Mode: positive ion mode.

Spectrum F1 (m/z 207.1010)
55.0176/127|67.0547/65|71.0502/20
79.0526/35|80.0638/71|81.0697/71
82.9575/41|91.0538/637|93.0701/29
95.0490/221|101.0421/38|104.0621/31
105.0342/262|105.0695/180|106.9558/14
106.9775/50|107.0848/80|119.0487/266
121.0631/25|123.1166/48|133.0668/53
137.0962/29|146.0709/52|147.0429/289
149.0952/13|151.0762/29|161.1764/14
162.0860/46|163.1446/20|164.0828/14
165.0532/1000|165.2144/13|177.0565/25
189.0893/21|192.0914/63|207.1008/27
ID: The ion is C12H15O3+. (p = 0.99).
Fragment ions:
207.1008 = C12H15O3+ precursor
165.0532 = C9H9O3+
147.0429 = C9H7O2+
123.1166 = C9H15+
119.0487 = C8H7O+
107.0848 = C8H11+
105.0695 = C8H9+
105.0342 = C7H5O+
95.0490 = C6H7O+
91.0538 = C7H7+
81.0697 = C6H9+
67.0547 = C5H7+
55.0176 = C3H3O+

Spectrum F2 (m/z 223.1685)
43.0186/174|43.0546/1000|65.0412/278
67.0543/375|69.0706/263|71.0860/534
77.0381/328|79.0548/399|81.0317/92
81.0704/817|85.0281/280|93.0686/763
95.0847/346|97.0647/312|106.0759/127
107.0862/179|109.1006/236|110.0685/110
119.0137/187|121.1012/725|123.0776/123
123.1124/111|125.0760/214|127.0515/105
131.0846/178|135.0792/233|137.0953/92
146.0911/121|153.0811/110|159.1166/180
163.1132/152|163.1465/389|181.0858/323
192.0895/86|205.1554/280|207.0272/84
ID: The ion is C14H23O2+. (p = 0.99).
Fragment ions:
163.1465 = C12H19+
159.1166 = C12H15+
137.0953 = C9H13O+
135.0792 = C9H11O+
121.1012 = C9H13+
109.1006 = C8H13+
107.0862 = C8H11+
97.0647 = C6H9O+
95.0847 = C7H11+
93.0686 = C7H9+
85.0281 = C4H5O2+
81.0704 = C6H9+
79.0548 = C6H7+
77.0381 = C6H5+
71.0860 = C5H11+
69.0706 = C5H9+
67.0543 = C5H7+
43.0546 = C3H7+
43.0186 = C2H3O+

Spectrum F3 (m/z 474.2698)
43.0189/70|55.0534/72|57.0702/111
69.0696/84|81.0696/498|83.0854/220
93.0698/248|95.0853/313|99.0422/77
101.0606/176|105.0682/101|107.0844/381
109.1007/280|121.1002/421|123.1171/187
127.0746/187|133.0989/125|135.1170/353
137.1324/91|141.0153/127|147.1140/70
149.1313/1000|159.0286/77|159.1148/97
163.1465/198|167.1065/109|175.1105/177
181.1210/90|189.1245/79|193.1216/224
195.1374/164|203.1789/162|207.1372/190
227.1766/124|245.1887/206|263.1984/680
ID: Ion C23H40NO9+, likely [M+NH4]+ of C23H36O9; structure open. (p = 0.94).
Fragment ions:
263.1984 = C17H27O2+
245.1887 = C17H25O+
207.1372 = C13H19O2+
203.1789 = C15H23+
195.1374 = C12H19O2+
193.1216 = C12H17O2+
181.1210 = C11H17O2+
175.1105 = C12H15O+
167.1065 = C10H15O2+
163.1465 = C12H19+
159.0286 = C6H7O5+
149.1313 = C11H17+
137.1324 = C10H17+
135.1170 = C10H15+
127.0746 = C7H11O2+
123.1171 = C9H15+
121.1002 = C9H13+
109.1007 = C8H13+
107.0844 = C8H11+
101.0606 = C5H9O2+
95.0853 = C7H11+
93.0698 = C7H9+
83.0854 = C6H11+
81.0696 = C6H9+
69.0696 = C5H9+
57.0702 = C4H9+
55.0534 = C4H7+
43.0189 = C2H3O+

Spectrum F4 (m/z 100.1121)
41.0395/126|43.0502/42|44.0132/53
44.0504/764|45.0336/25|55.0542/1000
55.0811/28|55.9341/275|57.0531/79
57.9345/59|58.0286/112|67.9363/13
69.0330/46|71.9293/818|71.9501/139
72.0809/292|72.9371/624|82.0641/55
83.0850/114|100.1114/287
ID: Ion C6H14N+, likely [M+H]+ of C6H13N; structure open. (p = 0.97).
Fragment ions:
100.1114 = C6H14N+ precursor
83.0850 = C6H11+
72.0809 = C4H10N+
55.0542 = C4H7+
44.0504 = C2H6N+
41.0395 = C3H5+
Chance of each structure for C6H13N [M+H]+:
CC1CCCCN1 (23%)
4-Methylpiperidine, CC1CCNCC1 (6%)
Hexamethyleneimine, C1CCCNCC1 (5%)
Cyclohexylamine, NC1CCCCC1 (5%)
something else (61%)

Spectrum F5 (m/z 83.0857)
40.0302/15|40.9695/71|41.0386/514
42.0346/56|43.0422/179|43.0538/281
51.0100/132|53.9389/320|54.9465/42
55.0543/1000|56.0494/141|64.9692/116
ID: The ion is C6H11+. (p = 0.94).
Fragment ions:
55.0543 = C4H7+
43.0538 = C3H7+
41.0386 = C3H5+

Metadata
Organism: Homo sapiens
Mass spectrometer: 6545 Q-TOF LC/MS
Data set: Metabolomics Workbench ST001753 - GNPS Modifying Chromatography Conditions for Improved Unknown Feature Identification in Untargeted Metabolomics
Tags: GNPS
Accession: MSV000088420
